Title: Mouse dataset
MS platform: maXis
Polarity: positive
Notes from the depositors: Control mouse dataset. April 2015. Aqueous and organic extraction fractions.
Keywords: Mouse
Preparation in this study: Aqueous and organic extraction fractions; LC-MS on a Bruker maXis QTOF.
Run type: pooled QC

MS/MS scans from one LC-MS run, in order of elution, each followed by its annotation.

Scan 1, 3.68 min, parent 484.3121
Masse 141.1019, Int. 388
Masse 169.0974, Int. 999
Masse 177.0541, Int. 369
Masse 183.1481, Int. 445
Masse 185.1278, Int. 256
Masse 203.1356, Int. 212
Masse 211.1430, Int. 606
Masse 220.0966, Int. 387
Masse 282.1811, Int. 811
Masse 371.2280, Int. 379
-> C23H42N5O6+; most likely C23H41N5O6 as [M+H]+. No structure assigned. Class: Polypeptides.
Assigned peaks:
  141.1019 C7H13N2O+
  169.0974 C8H13N2O2+
  177.0541 C10H9O3+
  183.1481 C10H19N2O+
  185.1278 C9H17N2O2+
  211.1430 C11H19N2O2+
  220.0966 C12H14NO3+
  371.2280 C17H31N4O5+

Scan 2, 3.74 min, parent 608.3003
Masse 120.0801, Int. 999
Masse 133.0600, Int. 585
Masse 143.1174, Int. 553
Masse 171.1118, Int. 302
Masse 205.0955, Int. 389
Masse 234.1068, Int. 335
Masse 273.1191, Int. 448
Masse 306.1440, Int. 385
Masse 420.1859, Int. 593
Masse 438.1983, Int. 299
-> C27H42N7O9+; most likely C27H41N7O9 as [M+H]+. No structure assigned.
Assigned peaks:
  120.0801 C8H10N+
  133.0600 C4H9N2O3+
  143.1174 C7H15N2O+
  171.1118 C8H15N2O2+
  205.0955 C11H13N2O2+
  234.1068 C8H16N3O5+
  420.1859 C19H26N5O6+

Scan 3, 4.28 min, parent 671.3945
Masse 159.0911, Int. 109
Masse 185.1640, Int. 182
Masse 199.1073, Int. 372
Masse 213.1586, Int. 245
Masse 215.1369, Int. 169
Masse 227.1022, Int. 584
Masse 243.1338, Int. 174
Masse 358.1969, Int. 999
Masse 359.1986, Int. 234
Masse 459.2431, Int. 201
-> C31H55N6O10+; most likely C31H54N6O10 as [M+H]+. No structure assigned.
Assigned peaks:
  159.0911 C10H11N2+
  185.1640 C10H21N2O+
  199.1073 C9H15N2O3+
  213.1586 C11H21N2O2+
  459.2431 C20H35N4O8+

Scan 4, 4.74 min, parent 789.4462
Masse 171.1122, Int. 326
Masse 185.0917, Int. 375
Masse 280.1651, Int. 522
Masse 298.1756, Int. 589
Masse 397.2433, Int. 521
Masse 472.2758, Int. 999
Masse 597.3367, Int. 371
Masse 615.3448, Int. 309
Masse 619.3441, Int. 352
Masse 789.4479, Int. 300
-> C38H61N8O10+; most likely C38H60N8O10 as [M+H]+. No structure assigned. Class: Polypeptides.
Assigned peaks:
  171.1122 C8H15N2O2+
  185.0917 C8H13N2O3+
  280.1651 C14H22N3O3+
  789.4479 C38H61N8O10+ (precursor)

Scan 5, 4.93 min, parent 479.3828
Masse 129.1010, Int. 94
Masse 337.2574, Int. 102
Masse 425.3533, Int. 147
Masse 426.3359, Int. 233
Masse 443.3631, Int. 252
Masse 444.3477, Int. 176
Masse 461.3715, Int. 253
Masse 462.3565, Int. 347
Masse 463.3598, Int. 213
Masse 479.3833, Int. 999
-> Composition C28H51N2O4+; not identified further. Class: Steroids and steroid derivatives.
Assigned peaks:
  337.2574 C20H35NO3+•
  425.3533 C28H45N2O+ loss of 3 H2O
  426.3359 C28H44NO2+ loss of 2 H2O + NH3
  443.3631 C28H47N2O2+ loss of 2 H2O
  444.3477 C28H46NO3+ loss of H2O + NH3
  461.3715 C28H49N2O3+ loss of H2O
  462.3565 C28H48NO4+ loss of NH3
  479.3833 C28H51N2O4+ (precursor)

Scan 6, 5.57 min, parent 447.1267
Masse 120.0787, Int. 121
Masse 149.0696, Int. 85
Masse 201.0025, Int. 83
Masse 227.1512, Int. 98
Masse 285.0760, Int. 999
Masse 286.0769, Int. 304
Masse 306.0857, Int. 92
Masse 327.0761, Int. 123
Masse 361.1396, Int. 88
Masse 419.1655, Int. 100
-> Composition C22H23O10+; not identified further.
Possible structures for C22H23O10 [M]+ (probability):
  Cc1ccc(-c2[o+]c3cc(O)cc(O)c3cc2OC2OC(CO)C(O)C(O)C2O)cc1O, p=0.10
  none of these, p=0.90
Assigned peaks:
  201.0025 C7H5O7+
  285.0760 C16H13O5+

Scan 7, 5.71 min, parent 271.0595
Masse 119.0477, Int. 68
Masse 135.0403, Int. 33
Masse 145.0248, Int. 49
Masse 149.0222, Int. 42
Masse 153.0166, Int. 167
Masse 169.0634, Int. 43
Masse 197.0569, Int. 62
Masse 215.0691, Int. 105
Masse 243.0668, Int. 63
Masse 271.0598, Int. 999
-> Composition C15H11O5+; not identified further.
Possible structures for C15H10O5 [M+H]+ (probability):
  Genistein, O=c1c(-c2ccc(O)cc2)coc2cc(O)cc(O)c12, p=0.05
  6,7,4'-Trihydroxyisoflavone, O=c1c(-c2ccc(O)cc2)coc2cc(O)c(O)cc12, p=0.04
  O=C1C(=Cc2ccc(O)cc2)Oc2cc(O)c(O)cc21 (in silico), p=0.03
  none of these, p=0.88
Assigned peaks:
  119.0477 C8H7O+
  149.0222 C8H5O3+
  153.0166 C7H5O4+
  169.0634 C12H9O+
  215.0691 C13H11O3+ loss of C2O2
  271.0598 C15H11O5+ (precursor)

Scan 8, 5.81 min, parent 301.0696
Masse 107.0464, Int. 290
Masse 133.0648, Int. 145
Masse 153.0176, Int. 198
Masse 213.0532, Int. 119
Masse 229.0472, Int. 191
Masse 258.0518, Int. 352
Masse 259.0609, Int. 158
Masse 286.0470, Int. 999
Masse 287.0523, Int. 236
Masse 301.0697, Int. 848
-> Composition C16H13O6+; not identified further.
Assigned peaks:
  133.0648 C9H9O+
  153.0176 C7H5O4+
  213.0532 C13H9O3+ loss of C3H4O3
  229.0472 C13H9O4+ loss of C3H4O2
  258.0518 C14H10O5+•
  286.0470 C15H10O6+•
  301.0697 C16H13O6+ (precursor)
